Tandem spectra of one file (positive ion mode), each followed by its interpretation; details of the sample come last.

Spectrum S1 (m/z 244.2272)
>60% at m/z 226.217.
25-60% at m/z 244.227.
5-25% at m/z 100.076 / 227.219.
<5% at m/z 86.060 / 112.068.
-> Ion C14H30NO2+, likely [M+H]+ of C14H29NO2; structure open. Confidence 0.95. Retention 266 s.
Peak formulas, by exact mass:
- m/z 100.076 C5H10NO+
- m/z 226.217 C14H28NO+
- m/z 244.227 C14H30NO2+ precursor

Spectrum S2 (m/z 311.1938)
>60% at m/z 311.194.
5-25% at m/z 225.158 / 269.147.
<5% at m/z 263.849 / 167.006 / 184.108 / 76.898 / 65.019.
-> Composition C14H28N2NaO4+; not identified further. Confidence 0.90. Retention 300 s.
Chance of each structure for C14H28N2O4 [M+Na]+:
- CC(C)OC(=O)NCCCCCCNC(=O)OC(C)C, p=20%
- other, p=80%
Peak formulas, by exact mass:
- m/z 225.158 C10H22N2NaO2+
- m/z 269.147 C11H22N2NaO4+
- m/z 311.194 C14H28N2NaO4+ precursor

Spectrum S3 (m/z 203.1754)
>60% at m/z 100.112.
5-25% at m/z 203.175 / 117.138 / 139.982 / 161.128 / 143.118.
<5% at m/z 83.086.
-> Ion C10H23N2O2+, likely [M+H]+ of C10H22N2O2; structure open. Class: Carboxylic acids and derivatives. Confidence 0.98. Retention 301 s.
Chance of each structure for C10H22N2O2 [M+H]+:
- propan-2-yl N-(6-aminohexyl)carbamate, CC(C)OC(=O)NCCCCCCN, p=34%
- other, p=66%
Peak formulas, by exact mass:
- m/z 100.112 C6H14N+
- m/z 117.138 C6H17N2+
- m/z 143.118 C7H15N2O+
- m/z 161.128 C7H17N2O2+
- m/z 203.175 C10H23N2O2+ precursor

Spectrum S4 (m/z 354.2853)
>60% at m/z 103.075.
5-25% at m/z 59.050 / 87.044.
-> Ion C17H40NO6+, likely [M+NH4]+ of C17H36O6; structure open. Class: Organooxygen compounds. Confidence 0.93. Retention 343 s.
Chance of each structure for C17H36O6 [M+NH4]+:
- CCCCOCCOCCOCOCCOCCOCCCC, p=42%
- other, p=58%
Peak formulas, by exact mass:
- m/z 59.050 C3H7O+
- m/z 87.044 C4H7O2+
- m/z 103.075 C5H11O2+

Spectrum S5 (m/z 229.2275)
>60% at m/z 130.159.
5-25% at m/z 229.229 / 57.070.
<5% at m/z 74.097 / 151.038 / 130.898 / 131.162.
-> Ion C13H29N2O+, likely [M+H]+ of C13H28N2O; structure open. Confidence 0.97. Retention 351 s.
Chance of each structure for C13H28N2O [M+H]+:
- 1,1,3-tributylurea, CCCCNC(=O)N(CCCC)CCCC, p=28%
- other, p=72%
Peak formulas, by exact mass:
- m/z 57.070 C4H9+
- m/z 130.159 C8H20N+
- m/z 229.229 C13H29N2O+ precursor

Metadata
Source given for the study: C57BL/6N
Instrument: Q Exactive
Run details: latitude and longitude as deposited: 42.06 N, 87.67 W; method: C18 reverse phase, positive mode, Q Exactive; material: drinking water; time: necropsy; extract: methanol-water (1:1)
Data set: ONR Primary - Stool
Tags: sleep, GNPS, ONR, Stool, Metabolomics
